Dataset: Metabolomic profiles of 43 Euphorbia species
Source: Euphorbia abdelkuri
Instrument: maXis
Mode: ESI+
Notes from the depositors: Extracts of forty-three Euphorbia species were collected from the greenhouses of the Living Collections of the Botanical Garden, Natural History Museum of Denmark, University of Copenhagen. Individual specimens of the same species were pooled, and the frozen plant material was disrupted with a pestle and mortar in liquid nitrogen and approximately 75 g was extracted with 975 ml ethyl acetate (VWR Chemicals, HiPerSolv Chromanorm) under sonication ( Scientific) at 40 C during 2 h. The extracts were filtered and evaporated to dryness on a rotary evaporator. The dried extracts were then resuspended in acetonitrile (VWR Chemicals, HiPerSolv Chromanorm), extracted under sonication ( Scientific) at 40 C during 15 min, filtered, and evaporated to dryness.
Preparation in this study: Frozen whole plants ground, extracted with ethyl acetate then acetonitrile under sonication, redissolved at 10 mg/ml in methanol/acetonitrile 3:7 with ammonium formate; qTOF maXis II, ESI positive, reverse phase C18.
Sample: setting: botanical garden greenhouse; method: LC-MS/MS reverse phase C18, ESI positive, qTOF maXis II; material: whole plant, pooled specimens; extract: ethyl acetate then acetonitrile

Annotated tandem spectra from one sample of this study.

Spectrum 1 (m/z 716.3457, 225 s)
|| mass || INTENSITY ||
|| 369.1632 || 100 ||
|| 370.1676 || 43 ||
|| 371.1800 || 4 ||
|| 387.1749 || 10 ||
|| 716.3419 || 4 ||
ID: No confident match or formula.

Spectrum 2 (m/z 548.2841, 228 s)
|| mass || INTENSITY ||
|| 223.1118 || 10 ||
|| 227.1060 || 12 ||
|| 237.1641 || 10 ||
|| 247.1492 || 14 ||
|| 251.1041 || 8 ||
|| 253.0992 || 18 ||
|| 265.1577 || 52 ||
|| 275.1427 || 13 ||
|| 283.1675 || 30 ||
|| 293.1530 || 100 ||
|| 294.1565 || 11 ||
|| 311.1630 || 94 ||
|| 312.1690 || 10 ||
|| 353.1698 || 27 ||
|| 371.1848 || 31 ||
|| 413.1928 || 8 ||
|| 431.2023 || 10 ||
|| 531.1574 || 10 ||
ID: Likely formula C29H38O9 ([M+NH4]+, ion C29H42NO9+). Class: Prenol lipids.
Fragment ions: m/z 227.1060 C15H15O2+ | m/z 251.1041 C17H15O2+ | m/z 253.0992 C20H13+ | m/z 265.1577 C19H21O+ | m/z 283.1675 C19H23O2+ | m/z 293.1530 C20H21O2+ | m/z 311.1630 C20H23O3+ | m/z 413.1928 C24H29O6+ loss of C5H13NO3 | m/z 431.2023 C24H31O7+ loss of C5H11NO2

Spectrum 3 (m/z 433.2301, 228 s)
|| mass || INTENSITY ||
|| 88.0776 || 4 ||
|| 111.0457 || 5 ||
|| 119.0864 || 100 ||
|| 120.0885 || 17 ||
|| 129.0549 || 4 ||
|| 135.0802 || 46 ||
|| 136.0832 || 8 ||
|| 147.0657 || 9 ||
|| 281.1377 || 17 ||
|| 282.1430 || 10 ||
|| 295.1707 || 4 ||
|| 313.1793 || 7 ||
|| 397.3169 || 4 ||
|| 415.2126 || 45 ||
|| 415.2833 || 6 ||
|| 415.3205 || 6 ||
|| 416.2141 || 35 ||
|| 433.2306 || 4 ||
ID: Unknown.

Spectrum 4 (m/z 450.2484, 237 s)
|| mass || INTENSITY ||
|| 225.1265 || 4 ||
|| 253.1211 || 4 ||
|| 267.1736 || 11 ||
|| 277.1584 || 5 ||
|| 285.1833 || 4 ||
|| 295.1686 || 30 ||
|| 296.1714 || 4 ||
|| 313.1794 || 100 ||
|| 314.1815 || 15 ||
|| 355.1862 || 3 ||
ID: Ion formula C24H36NO7+; adduct and structure open.
Fragment ions: m/z 267.1736 C19H23O+ loss of C5H13NO6 | m/z 285.1833 C19H25O2+ loss of C5H11NO5 | m/z 313.1794 C23H23N+•

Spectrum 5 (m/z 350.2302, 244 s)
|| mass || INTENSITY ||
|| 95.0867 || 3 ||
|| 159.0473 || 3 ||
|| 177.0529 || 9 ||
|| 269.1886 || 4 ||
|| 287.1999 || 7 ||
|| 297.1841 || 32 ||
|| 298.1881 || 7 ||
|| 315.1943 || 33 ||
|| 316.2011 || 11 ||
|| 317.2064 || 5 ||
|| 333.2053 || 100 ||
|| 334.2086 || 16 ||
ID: Likely formula C20H28O4 ([M+NH4]+, ion C20H32NO4+).
Fragment ions: m/z 177.0529 C10H9O3+ loss of C10H23NO | m/z 269.1886 C19H25O+ loss of CH7NO3 | m/z 287.1999 C19H27O2+ loss of CH5NO2 | m/z 297.1841 C20H25O2+ loss of 2 H2O + NH3 | m/z 315.1943 C20H27O3+ loss of H2O + NH3 | m/z 316.2011 C20H28O3+• | m/z 333.2053 C20H29O4+ loss of NH3

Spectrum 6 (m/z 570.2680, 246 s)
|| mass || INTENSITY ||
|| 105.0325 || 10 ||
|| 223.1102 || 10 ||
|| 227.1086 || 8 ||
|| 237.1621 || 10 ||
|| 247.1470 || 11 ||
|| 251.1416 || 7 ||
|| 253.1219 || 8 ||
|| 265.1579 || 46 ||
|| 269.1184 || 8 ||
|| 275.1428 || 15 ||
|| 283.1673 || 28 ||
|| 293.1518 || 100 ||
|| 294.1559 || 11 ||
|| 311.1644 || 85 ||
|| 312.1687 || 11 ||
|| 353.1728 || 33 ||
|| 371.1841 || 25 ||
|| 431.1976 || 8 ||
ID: Ion formula C31H40NO9+; adduct and structure open.
Fragment ions: m/z 105.0325 C7H5O+ | m/z 223.1102 C16H15O+ | m/z 237.1621 C18H21+ | m/z 247.1470 C19H19+ | m/z 251.1416 C18H19O+ | m/z 265.1579 C19H21O+ | m/z 283.1673 C19H23O2+ | m/z 293.1518 C20H21O2+ | m/z 311.1644 C23H21N+• | m/z 353.1728 C22H25O4+ | m/z 371.1841 C22H27O5+ loss of C9H13NO4

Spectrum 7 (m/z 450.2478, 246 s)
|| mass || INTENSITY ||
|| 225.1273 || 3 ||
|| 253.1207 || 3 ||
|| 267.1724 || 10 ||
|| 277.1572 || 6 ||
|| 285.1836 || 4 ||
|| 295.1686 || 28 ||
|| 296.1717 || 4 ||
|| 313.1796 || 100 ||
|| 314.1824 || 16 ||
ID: Ion formula C24H36NO7+; adduct and structure open.
Fragment ions: m/z 267.1724 C19H23O+ loss of C5H13NO6 | m/z 313.1796 C23H23N+•

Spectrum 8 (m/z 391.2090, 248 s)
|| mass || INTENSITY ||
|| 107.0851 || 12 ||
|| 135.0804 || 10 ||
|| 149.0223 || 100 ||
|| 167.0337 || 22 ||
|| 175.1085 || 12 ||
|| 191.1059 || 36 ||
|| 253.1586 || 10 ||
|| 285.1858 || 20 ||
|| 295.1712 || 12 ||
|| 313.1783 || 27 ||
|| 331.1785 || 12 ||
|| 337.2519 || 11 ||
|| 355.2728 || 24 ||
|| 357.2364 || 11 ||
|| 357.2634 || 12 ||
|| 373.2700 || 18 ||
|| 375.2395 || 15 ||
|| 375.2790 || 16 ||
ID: Ion formula C22H31O6+; adduct and structure open.
Fragment ions: m/z 107.0851 C8H11+ | m/z 135.0804 C9H11O+ | m/z 149.0223 C8H5O3+ | m/z 167.0337 C8H7O4+ | m/z 191.1059 C12H15O2+ | m/z 313.1783 C20H25O3+ loss of C2H6O3

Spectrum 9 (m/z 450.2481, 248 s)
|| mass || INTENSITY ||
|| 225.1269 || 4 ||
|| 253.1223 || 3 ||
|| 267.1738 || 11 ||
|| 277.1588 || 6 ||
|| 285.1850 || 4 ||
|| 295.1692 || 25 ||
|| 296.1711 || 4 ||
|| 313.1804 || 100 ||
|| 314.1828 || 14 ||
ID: Ion formula C24H36NO7+; adduct and structure open.
Fragment ions: m/z 267.1738 C19H23O+ loss of C5H13NO6 | m/z 313.1804 C23H23N+•

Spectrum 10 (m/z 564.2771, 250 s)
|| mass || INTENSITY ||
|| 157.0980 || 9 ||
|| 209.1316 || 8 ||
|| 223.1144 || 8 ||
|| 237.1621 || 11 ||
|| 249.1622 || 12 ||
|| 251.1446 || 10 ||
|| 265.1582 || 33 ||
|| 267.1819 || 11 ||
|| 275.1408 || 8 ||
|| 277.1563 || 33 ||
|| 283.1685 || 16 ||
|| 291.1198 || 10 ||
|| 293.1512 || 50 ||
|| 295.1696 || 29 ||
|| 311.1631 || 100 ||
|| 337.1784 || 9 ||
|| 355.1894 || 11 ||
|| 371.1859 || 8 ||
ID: Likely formula C29H38O10 ([M+NH4]+, ion C29H42NO10+). Class: Prenol lipids.
Fragment ions: m/z 209.1316 C16H17+ | m/z 237.1621 C18H21+ | m/z 249.1622 C19H21+ | m/z 265.1582 C19H21O+ | m/z 267.1819 C15H25NO3+• | m/z 275.1408 C20H19O+ | m/z 277.1563 C20H21O+ | m/z 283.1685 C19H23O2+ | m/z 291.1198 C16H19O5+ | m/z 293.1512 C20H21O2+ | m/z 311.1631 C20H23O3+ | m/z 337.1784 C22H25O3+ | m/z 355.1894 C22H27O4+

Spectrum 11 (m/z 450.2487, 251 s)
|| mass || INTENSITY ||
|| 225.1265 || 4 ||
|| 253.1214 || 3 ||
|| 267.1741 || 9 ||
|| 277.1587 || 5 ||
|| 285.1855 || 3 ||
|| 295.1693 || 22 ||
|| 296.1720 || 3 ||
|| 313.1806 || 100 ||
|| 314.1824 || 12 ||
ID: Ion formula C24H36NO7+; adduct and structure open.
Fragment ions: m/z 313.1806 C23H23N+•

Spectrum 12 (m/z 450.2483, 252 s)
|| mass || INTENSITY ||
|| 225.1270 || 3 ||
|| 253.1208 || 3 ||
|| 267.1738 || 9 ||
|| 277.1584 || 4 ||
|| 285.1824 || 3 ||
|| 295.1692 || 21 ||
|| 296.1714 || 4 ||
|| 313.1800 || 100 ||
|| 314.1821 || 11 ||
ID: Ion formula C24H36NO7+; adduct and structure open.
Fragment ions: m/z 267.1738 C19H23O+ loss of C5H13NO6 | m/z 313.1800 C23H23N+•

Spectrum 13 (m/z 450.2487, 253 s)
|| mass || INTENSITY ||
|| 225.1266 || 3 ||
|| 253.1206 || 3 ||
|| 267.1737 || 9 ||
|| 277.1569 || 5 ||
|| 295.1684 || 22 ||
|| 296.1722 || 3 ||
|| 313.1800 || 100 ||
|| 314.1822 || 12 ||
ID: Ion formula C24H36NO7+; adduct and structure open.
Fragment ions: m/z 267.1737 C19H23O+ loss of C5H13NO6 | m/z 313.1800 C23H23N+•

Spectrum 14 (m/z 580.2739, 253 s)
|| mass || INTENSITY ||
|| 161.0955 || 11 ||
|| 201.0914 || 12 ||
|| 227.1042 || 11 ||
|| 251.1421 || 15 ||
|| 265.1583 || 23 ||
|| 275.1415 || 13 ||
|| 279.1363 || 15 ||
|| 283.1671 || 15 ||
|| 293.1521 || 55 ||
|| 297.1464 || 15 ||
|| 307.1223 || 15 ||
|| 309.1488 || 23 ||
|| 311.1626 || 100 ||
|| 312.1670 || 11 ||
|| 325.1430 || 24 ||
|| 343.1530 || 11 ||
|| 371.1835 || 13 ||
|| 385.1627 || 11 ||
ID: Ion formula C29H42NO11+; adduct and structure open.
Fragment ions: m/z 161.0955 C11H13O+ | m/z 227.1042 C15H15O2+ | m/z 251.1421 C18H19O+ | m/z 275.1415 C20H19O+ | m/z 279.1363 C19H19O2+ | m/z 283.1671 C19H23O2+ | m/z 293.1521 C20H21O2+ | m/z 297.1464 C19H21O3+ | m/z 309.1488 C23H19N+• | m/z 311.1626 C20H23O3+ | m/z 343.1530 C20H23O5+ | m/z 371.1835 C22H27O5+ | m/z 385.1627 C22H25O6+ loss of C7H17NO5

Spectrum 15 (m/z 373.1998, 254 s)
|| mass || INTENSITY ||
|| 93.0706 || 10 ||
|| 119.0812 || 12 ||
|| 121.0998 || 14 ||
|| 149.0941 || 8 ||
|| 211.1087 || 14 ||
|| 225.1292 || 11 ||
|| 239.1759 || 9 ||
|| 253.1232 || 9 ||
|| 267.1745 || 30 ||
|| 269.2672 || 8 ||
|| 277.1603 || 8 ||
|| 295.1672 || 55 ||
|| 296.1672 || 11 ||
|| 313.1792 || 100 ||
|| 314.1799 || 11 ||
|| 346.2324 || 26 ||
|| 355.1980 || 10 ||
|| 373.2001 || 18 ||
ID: Ion formula C22H29O5+; adduct and structure open.
Candidates for C22H30O6 [M+H-H2O]+, with the chance of each: C=C1C(=O)C23CC1CC(OC(C)=O)C2C12CCCC(C)(C)C1C(O)C3(O)OC2 (0.13) | none of these (0.87)
Fragment ions: m/z 295.1672 C20H23O2+ loss of C2H6O3 | m/z 313.1792 C20H25O3+ loss of C2H4O2 | m/z 373.2001 C22H29O5+ (precursor)

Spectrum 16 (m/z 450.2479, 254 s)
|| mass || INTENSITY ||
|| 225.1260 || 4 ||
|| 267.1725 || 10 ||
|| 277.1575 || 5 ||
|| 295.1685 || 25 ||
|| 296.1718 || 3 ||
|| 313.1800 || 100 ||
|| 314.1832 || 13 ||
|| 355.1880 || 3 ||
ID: Ion formula C24H36NO7+; adduct and structure open.
Fragment ions: m/z 267.1725 C19H23O+ loss of C5H13NO6 | m/z 313.1800 C23H23N+•

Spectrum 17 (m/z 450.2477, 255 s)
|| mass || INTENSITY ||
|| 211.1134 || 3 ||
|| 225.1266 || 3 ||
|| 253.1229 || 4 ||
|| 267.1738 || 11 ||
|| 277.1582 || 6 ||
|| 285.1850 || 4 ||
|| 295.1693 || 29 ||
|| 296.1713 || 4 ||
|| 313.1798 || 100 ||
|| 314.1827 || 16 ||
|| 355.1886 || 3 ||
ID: Ion formula C24H36NO7+; adduct and structure open.
Fragment ions: m/z 267.1738 C19H23O+ loss of C5H13NO6 | m/z 313.1798 C23H23N+•

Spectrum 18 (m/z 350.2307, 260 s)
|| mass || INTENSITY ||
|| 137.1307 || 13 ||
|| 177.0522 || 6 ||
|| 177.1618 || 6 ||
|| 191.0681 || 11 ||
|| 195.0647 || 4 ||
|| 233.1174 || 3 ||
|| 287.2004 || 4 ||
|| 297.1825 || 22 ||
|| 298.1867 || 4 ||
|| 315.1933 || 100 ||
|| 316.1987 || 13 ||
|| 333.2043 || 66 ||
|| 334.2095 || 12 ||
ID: Likely formula C20H28O4 ([M+NH4]+, ion C20H32NO4+).
Fragment ions: m/z 137.1307 C10H17+ | m/z 177.1618 C13H21+ loss of C7H11NO4 | m/z 191.0681 C11H11O3+ loss of C9H21NO | m/z 297.1825 C20H25O2+ loss of 2 H2O + NH3 | m/z 315.1933 C20H27O3+ loss of H2O + NH3 | m/z 333.2043 C20H29O4+ loss of NH3

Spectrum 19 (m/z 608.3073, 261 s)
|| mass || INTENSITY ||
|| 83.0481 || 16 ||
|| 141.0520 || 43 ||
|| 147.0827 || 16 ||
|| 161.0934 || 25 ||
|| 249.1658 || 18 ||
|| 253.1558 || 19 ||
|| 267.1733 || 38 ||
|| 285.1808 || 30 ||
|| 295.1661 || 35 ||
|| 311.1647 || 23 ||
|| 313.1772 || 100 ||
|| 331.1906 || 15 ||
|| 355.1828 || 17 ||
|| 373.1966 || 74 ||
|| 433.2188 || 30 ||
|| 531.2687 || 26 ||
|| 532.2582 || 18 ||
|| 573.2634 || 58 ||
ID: Ion formula C31H46NO11+; adduct and structure open. Class: Prenol lipids.
Fragment ions: m/z 83.0481 C5H7O+ | m/z 253.1558 C18H21O+ | m/z 267.1733 C19H23O+ | m/z 295.1661 C20H23O2+ | m/z 311.1647 C23H21N+• | m/z 313.1772 C20H25O3+ | m/z 331.1906 C23H25NO+• | m/z 433.2188 C24H33O7+ loss of C7H13NO4 | m/z 573.2634 C31H41O10+ loss of H2O + NH3

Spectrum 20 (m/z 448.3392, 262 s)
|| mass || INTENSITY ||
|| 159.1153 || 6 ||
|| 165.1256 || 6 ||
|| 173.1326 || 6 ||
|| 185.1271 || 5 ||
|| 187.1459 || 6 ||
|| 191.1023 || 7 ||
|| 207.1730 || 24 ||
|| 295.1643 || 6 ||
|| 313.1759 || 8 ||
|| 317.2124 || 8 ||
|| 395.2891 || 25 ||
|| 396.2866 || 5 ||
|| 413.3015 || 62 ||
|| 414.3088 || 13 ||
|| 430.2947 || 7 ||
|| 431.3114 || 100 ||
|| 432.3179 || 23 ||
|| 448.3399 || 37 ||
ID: Likely formula C27H42O4 ([M+NH4]+, ion C27H46NO4+).
Fragment ions: m/z 159.1153 C12H15+ | m/z 165.1256 C11H17O+ | m/z 207.1730 C14H23O+ | m/z 396.2866 C26H38NO2+ loss of CH8O2 | m/z 413.3015 C27H41O3+ loss of H2O + NH3 | m/z 414.3088 C27H42O3+• | m/z 431.3114 C27H43O4+ loss of NH3 | m/z 448.3399 C27H46NO4+ (precursor)

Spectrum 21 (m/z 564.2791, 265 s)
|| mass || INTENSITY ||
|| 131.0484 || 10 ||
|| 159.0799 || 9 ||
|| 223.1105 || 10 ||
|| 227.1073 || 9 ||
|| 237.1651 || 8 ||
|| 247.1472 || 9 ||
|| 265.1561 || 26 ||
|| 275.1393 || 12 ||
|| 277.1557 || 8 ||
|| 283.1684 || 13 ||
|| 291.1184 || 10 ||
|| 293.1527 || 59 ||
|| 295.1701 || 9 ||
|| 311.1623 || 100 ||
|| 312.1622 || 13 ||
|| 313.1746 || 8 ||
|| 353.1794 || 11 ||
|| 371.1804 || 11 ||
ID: Likely formula C29H38O10 ([M+NH4]+, ion C29H42NO10+). Class: Prenol lipids.
Fragment ions: m/z 131.0484 C9H7O+ | m/z 159.0799 C11H11O+ | m/z 223.1105 C16H15O+ | m/z 247.1472 C19H19+ | m/z 265.1561 C19H21O+ | m/z 277.1557 C20H21O+ | m/z 283.1684 C19H23O2+ | m/z 293.1527 C20H21O2+ | m/z 311.1623 C20H23O3+ | m/z 312.1622 C12H26NO8+ | m/z 353.1794 C15H29O9+

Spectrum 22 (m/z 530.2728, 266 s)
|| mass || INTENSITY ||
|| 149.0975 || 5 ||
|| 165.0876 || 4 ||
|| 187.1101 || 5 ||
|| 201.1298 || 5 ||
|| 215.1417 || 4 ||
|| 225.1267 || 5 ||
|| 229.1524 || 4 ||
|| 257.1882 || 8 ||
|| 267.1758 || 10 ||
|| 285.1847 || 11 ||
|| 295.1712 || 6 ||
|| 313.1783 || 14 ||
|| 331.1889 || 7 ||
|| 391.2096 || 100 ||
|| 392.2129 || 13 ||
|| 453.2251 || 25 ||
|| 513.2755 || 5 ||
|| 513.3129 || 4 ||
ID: Likely formula C29H36O8 ([M+NH4]+, ion C29H40NO8+). Class: Prenol lipids.
Fragment ions: m/z 187.1101 C13H15O+ | m/z 215.1417 C15H19O+ | m/z 225.1267 C16H17O+ | m/z 257.1882 C18H25O+ | m/z 313.1783 C20H25O3+ | m/z 331.1889 C20H27O4+ loss of C9H13NO4 | m/z 391.2096 C22H31O6+ loss of C7H9NO2 | m/z 453.2251 C27H33O6+ loss of C2H7NO2

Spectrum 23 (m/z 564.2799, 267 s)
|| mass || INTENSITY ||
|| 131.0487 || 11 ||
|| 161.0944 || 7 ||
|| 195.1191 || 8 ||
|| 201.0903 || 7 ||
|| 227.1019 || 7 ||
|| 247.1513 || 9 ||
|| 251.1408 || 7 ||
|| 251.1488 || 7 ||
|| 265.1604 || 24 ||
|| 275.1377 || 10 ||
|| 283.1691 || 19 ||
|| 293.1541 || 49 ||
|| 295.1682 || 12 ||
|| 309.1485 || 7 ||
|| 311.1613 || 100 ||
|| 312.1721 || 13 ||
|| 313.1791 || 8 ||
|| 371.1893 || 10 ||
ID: Likely formula C29H38O10 ([M+NH4]+, ion C29H42NO10+).
Fragment ions: m/z 131.0487 C9H7O+ | m/z 161.0944 C11H13O+ | m/z 201.0903 C13H13O2+ | m/z 247.1513 C12H23O5+ | m/z 251.1408 C18H19O+ | m/z 295.1682 C20H23O2+ | m/z 311.1613 C20H23O3+ | m/z 313.1791 C20H25O3+ | m/z 371.1893 C15H31O10+ loss of C14H11N

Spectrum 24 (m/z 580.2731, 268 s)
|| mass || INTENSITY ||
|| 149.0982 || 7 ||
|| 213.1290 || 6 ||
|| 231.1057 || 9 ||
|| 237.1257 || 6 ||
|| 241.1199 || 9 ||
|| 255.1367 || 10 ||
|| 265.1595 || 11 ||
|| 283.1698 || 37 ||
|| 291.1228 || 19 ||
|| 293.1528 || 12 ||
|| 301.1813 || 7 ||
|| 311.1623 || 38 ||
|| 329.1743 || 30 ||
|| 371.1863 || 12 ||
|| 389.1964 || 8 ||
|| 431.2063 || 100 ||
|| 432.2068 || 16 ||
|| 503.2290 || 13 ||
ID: Ion formula C29H42NO11+; adduct and structure open. Class: Prenol lipids.
Fragment ions: m/z 237.1257 C17H17O+ | m/z 241.1199 C16H17O2+ | m/z 255.1367 C17H19O2+ | m/z 291.1228 C19H17NO2+• | m/z 293.1528 C20H21O2+ | m/z 311.1623 C20H23O3+ | m/z 431.2063 C27H29NO4+•

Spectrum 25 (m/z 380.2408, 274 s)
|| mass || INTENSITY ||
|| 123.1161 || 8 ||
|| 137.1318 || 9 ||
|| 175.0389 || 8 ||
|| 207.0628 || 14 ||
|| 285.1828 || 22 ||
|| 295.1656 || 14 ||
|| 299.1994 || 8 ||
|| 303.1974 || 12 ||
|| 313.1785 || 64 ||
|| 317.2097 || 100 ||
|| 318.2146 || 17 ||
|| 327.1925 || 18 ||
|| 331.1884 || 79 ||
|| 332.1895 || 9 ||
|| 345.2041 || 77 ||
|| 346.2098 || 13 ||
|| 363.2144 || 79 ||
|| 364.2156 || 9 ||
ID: Ion formula C21H34NO5+; adduct and structure open.
Fragment ions: m/z 123.1161 C9H15+ | m/z 137.1318 C10H17+ | m/z 207.0628 C11H11O4+ loss of C10H23NO | m/z 285.1828 C19H25O2+ loss of C2H9NO3 | m/z 299.1994 C20H27O2+ loss of CH7NO3 | m/z 313.1785 C20H25O3+ loss of CH9NO2 | m/z 317.2097 C20H29O3+ loss of CH5NO2 | m/z 327.1925 C21H27O3+ loss of 2 H2O + NH3 | m/z 331.1884 C20H27O4+ loss of CH7NO | m/z 345.2041 C21H29O4+ loss of H2O + NH3 | m/z 363.2144 C21H31O5+ loss of NH3

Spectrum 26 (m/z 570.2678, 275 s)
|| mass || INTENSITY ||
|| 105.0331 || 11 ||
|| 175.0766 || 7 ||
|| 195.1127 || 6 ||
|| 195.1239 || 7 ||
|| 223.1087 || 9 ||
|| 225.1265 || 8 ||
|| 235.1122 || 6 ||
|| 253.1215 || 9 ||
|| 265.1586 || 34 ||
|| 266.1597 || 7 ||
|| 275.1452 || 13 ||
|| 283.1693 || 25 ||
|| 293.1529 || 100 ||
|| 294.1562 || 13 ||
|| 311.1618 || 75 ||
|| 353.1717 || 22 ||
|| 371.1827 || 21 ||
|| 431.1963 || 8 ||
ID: Likely formula C31H36O9 ([M+NH4]+, ion C31H40NO9+).
Fragment ions: m/z 105.0331 C7H5O+ | m/z 225.1265 C16H17O+ | m/z 253.1215 C17H17O2+ | m/z 293.1529 C20H21O2+ | m/z 311.1618 C20H23O3+ | m/z 353.1717 C22H25O4+ | m/z 371.1827 C22H27O5+ loss of C9H13NO4

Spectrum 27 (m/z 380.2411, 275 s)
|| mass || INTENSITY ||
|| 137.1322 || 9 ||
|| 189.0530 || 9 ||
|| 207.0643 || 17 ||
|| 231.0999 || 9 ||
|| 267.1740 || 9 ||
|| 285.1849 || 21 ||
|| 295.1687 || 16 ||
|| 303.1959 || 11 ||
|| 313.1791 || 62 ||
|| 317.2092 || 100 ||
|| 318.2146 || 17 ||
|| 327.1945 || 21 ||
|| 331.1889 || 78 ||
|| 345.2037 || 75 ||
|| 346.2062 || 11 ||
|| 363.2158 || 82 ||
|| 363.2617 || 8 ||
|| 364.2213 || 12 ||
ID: Likely formula C21H30O5 ([M+NH4]+, ion C21H34NO5+).
Fragment ions: m/z 137.1322 C10H17+ | m/z 189.0530 C11H9O3+ loss of C10H25NO2 | m/z 207.0643 C11H11O4+ loss of C10H23NO | m/z 295.1687 C20H23O2+ loss of CH11NO3 | m/z 313.1791 C20H25O3+ loss of CH9NO2 | m/z 317.2092 C20H29O3+ loss of CH5NO2 | m/z 327.1945 C21H27O3+ loss of 2 H2O + NH3 | m/z 331.1889 C20H27O4+ loss of CH7NO | m/z 345.2037 C21H29O4+ loss of H2O + NH3 | m/z 363.2158 C21H31O5+ loss of NH3

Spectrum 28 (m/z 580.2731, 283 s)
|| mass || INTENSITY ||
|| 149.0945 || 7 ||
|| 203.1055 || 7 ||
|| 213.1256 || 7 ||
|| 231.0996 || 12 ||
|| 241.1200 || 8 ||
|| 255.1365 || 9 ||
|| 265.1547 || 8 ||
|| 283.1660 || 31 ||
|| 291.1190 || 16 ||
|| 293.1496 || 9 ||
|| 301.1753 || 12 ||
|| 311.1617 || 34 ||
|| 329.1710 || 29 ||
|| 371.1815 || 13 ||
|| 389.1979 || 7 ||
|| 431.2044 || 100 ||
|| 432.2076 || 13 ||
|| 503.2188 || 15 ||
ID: Likely formula C29H38O11 ([M+NH4]+, ion C29H42NO11+). Class: Prenol lipids.
Fragment ions: m/z 149.0945 C10H13O+ | m/z 203.1055 C13H15O2+ | m/z 213.1256 C15H17O+ | m/z 231.0996 C14H15O3+ | m/z 241.1200 C16H17O2+ | m/z 255.1365 C17H19O2+ | m/z 311.1617 C20H23O3+ | m/z 329.1710 C20H25O4+ | m/z 371.1815 C22H27O5+ | m/z 389.1979 C15H33O11+ loss of C14H9N | m/z 431.2044 C24H31O7+ loss of C5H11NO4

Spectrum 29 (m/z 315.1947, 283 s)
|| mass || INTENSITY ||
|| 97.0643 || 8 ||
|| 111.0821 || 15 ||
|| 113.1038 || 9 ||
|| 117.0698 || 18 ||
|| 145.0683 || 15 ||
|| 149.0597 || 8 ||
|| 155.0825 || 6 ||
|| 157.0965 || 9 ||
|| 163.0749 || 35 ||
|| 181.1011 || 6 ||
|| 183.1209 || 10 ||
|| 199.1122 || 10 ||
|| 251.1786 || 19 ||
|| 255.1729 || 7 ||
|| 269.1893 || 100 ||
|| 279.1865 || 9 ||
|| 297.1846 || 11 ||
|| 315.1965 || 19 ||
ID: Ion formula C20H27O3+; adduct and structure open.
Fragment ions: m/z 97.0643 C6H9O+ | m/z 117.0698 C9H9+ loss of C11H18O3 | m/z 163.0749 C10H11O2+ loss of C10H16O | m/z 251.1786 C19H23+ loss of CH2O2 + H2O | m/z 255.1729 C18H23O+ loss of C2H4O2 | m/z 269.1893 C19H25O+ loss of CH2O2 | m/z 315.1965 C20H27O3+ (precursor)
